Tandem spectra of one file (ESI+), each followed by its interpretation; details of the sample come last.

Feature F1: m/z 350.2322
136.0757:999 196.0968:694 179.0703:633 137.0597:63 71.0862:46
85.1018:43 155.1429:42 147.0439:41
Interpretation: Level 3: related to the [M+H]+ ion of C10:0 N-Acyl Tyrosine, CCCCCCCCCC(=O)NC(Cc1ccc(O)cc1)C(=O)O, with +CH2 (+14.0157 Da). 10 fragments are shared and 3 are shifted. Ion C20H32NO4+, neutral C20H31NO4. Suggests one more CH2 (methylated form or homolog). Eluted at 662 s.
Peak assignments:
71.0862: C5H11+
85.1018: C6H13+
136.0757: C8H10NO+
137.0597: C8H9O2+
147.0439: C9H7O2+
155.1429: C10H19O+ (loss of C10H13NO3)
179.0703: C10H11O3+ (loss of C10H21NO)
196.0968: C10H14NO3+ (loss of C10H18O)

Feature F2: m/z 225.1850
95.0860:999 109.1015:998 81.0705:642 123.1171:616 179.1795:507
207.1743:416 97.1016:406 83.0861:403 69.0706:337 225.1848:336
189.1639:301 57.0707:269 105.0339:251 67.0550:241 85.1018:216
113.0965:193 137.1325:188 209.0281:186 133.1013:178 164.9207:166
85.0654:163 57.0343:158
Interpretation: Ion formula C14H25O2+; adduct and structure open. Eluted at 666 s.
Peak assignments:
57.0343: C3H5O+ (loss of C11H20O)
57.0707: C4H9+ (loss of C10H16O2)
67.0550: C5H7+ (loss of C9H18O2)
69.0706: C5H9+ (loss of C9H16O2)
81.0705: C6H9+ (loss of C8H16O2)
83.0861: C6H11+ (loss of C8H14O2)
85.0654: C5H9O+ (loss of C9H16O)
85.1018: C6H13+ (loss of C8H12O2)
95.0860: C7H11+ (loss of C7H14O2)
97.1016: C7H13+ (loss of C7H12O2)
109.1015: C8H13+ (loss of C6H12O2)
113.0965: C7H13O+ (loss of C7H12O)
123.1171: C9H15+ (loss of C5H10O2)
137.1325: C10H17+ (loss of C4H8O2)
179.1795: C13H23+ (loss of CH2O2)
189.1639: C14H21+ (loss of 2 H2O)
207.1743: C14H23O+ (loss of H2O)
225.1848: C14H25O2+ precursor

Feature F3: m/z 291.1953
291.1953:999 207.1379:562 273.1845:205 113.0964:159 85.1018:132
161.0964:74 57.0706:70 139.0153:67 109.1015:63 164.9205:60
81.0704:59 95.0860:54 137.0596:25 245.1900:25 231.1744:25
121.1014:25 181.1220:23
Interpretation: Ion formula C18H27O3+; adduct and structure open. Eluted at 669 s.
Peak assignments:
57.0706: C4H9+
81.0704: C6H9+
85.1018: C6H13+
95.0860: C7H11+ (loss of C11H16O3)
109.1015: C8H13+ (loss of C10H14O3)
113.0964: C7H13O+ (loss of C11H14O2)
121.1014: C9H13+ (loss of C9H14O3)
137.0596: C8H9O2+ (loss of C10H18O)
161.0964: C11H13O+ (loss of C7H14O2)
181.1220: C11H17O2+ (loss of C7H10O)
207.1379: C13H19O2+ (loss of C5H8O)
231.1744: C16H23O+ (loss of C2H4O2)
245.1900: C17H25O+ (loss of CH2O2)
291.1953: C18H27O3+ precursor

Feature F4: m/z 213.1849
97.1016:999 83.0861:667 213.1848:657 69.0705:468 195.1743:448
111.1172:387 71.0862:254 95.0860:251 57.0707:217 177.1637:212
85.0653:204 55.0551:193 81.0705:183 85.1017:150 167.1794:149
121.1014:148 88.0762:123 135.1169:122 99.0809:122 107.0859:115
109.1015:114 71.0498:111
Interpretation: Ion formula C13H25O2+; adduct and structure open. Eluted at 675 s.
Ranked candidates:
13-Hydroxytridecanoic acid, O=C(O)CCCCCCCCCCCCO as [M+H-H2O]+ 0.04
delta-Tridecalactone, CCCCCCCCC1CCCC(=O)O1 as [M+H]+ 0.04
8-hydroxytridecanoic acid, CCCCCC(O)CCCCCCC(=O)O as [M+H-H2O]+ 0.03
something else 0.89
Peak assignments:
55.0551: C4H7+ (loss of C9H18O2)
57.0707: C4H9+ (loss of C9H16O2)
69.0705: C5H9+ (loss of C8H16O2)
71.0498: C4H7O+ (loss of C9H18O)
71.0862: C5H11+ (loss of C8H14O2)
81.0705: C6H9+ (loss of C7H16O2)
83.0861: C6H11+ (loss of C7H14O2)
85.0653: C5H9O+ (loss of C8H16O)
85.1017: C6H13+ (loss of C7H12O2)
95.0860: C7H11+ (loss of C6H14O2)
97.1016: C7H13+ (loss of C6H12O2)
99.0809: C6H11O+ (loss of C7H14O)
107.0859: C8H11+ (loss of C5H14O2)
109.1015: C8H13+ (loss of C5H12O2)
111.1172: C8H15+ (loss of C5H10O2)
135.1169: C10H15+ (loss of C3H10O2)
167.1794: C12H23+ (loss of CH2O2)
177.1637: C13H21+ (loss of 2 H2O)
195.1743: C13H23O+ (loss of H2O)
213.1848: C13H25O2+ precursor

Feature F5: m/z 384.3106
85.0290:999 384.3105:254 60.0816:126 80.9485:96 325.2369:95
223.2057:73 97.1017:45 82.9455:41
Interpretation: [M+H]+ of CAR 15:1, C22H41NO4 (rule-based lipid annotation). Eluted at 675 s.
Peak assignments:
60.0816: C3H10N+
85.0290: C4H5O2+
97.1017: C7H13+
223.2057: C15H27O+ (loss of C7H15NO3)
384.3105: C22H42NO4+ precursor

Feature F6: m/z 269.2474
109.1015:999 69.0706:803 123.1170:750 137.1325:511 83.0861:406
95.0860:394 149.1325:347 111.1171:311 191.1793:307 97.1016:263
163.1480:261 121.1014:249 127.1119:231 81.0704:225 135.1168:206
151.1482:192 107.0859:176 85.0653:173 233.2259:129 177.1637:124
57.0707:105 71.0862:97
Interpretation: Likely formula C17H32O2 ([M+H]+, ion C17H33O2+). Eluted at 679 s.
Ranked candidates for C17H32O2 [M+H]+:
CC(O)CC1C(C)(O)CCC2C(C)(C)CCCC21C 0.16
something else 0.84
Peak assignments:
57.0707: C4H9+
69.0706: C5H9+
71.0862: C5H11+ (loss of C12H22O2)
81.0704: C6H9+ (loss of C11H24O2)
83.0861: C6H11+ (loss of C11H22O2)
85.0653: C5H9O+ (loss of C12H24O)
95.0860: C7H11+ (loss of C10H22O2)
97.1016: C7H13+ (loss of C10H20O2)
107.0859: C8H11+ (loss of C9H22O2)
109.1015: C8H13+ (loss of C9H20O2)
111.1171: C8H15+ (loss of C9H18O2)
121.1014: C9H13+ (loss of C8H20O2)
123.1170: C9H15+ (loss of C8H18O2)
127.1119: C8H15O+ (loss of C9H18O)
135.1168: C10H15+ (loss of C7H18O2)
137.1325: C10H17+ (loss of C7H16O2)
151.1482: C11H19+ (loss of C6H14O2)
191.1793: C14H23+ (loss of C3H10O2)

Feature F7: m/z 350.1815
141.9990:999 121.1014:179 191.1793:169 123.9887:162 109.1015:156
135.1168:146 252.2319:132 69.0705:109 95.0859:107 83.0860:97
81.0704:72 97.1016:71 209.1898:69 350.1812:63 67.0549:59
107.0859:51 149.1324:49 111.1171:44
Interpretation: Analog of FA 14:1 amide of taurine; mass difference +15.9772, +S -O. (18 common, 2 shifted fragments) Likely C16H31NO3S2, observed as [M+H]+. The scaffold is a hypothesis. Eluted at 682 s.
Peak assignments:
81.0704: C6H9+
83.0860: C6H11+
95.0859: C7H11+
97.1016: C7H13+
107.0859: C8H11+
109.1015: C8H13+
121.1014: C9H13+
123.9887: C2H6NOS2+
135.1168: C10H15+
141.9990: C2H8NO2S2+
149.1324: C11H17+
191.1793: C14H23+ (loss of C2H9NO3S2)
209.1898: C14H25O+ (loss of C2H7NO2S2)
350.1812: C16H32NO3S2+ precursor

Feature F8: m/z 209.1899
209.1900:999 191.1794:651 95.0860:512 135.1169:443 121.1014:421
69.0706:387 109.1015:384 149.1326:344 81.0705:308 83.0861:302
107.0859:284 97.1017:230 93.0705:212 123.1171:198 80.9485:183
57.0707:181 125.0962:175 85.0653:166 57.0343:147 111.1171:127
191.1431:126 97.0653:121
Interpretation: Ion formula C14H25O+; adduct and structure open. Likely class: Fatty Acyls. Eluted at 682 s.
Peak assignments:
57.0343: C3H5O+ (loss of C11H20)
57.0707: C4H9+ (loss of C10H16O)
69.0706: C5H9+ (loss of C9H16O)
81.0705: C6H9+ (loss of C8H16O)
83.0861: C6H11+ (loss of C8H14O)
85.0653: C5H9O+ (loss of C9H16)
93.0705: C7H9+ (loss of C7H16O)
95.0860: C7H11+ (loss of C7H14O)
97.0653: C6H9O+ (loss of C8H16)
97.1017: C7H13+ (loss of C7H12O)
107.0859: C8H11+ (loss of C6H14O)
109.1015: C8H13+ (loss of C6H12O)
111.1171: C8H15+ (loss of C6H10O)
121.1014: C9H13+ (loss of C5H12O)
123.1171: C9H15+ (loss of C5H10O)
125.0962: C8H13O+ (loss of C6H12)
135.1169: C10H15+ (loss of C4H10O)
149.1326: C11H17+ (loss of C3H8O)
191.1794: C14H23+ (loss of H2O)
209.1900: C14H25O+ precursor

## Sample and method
Species named by the depositors: Bathymodiolus antarcticus|1684310
Acquired on: Q Exactive
Preparation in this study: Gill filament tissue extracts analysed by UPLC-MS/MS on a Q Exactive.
Material: gill filament
Title: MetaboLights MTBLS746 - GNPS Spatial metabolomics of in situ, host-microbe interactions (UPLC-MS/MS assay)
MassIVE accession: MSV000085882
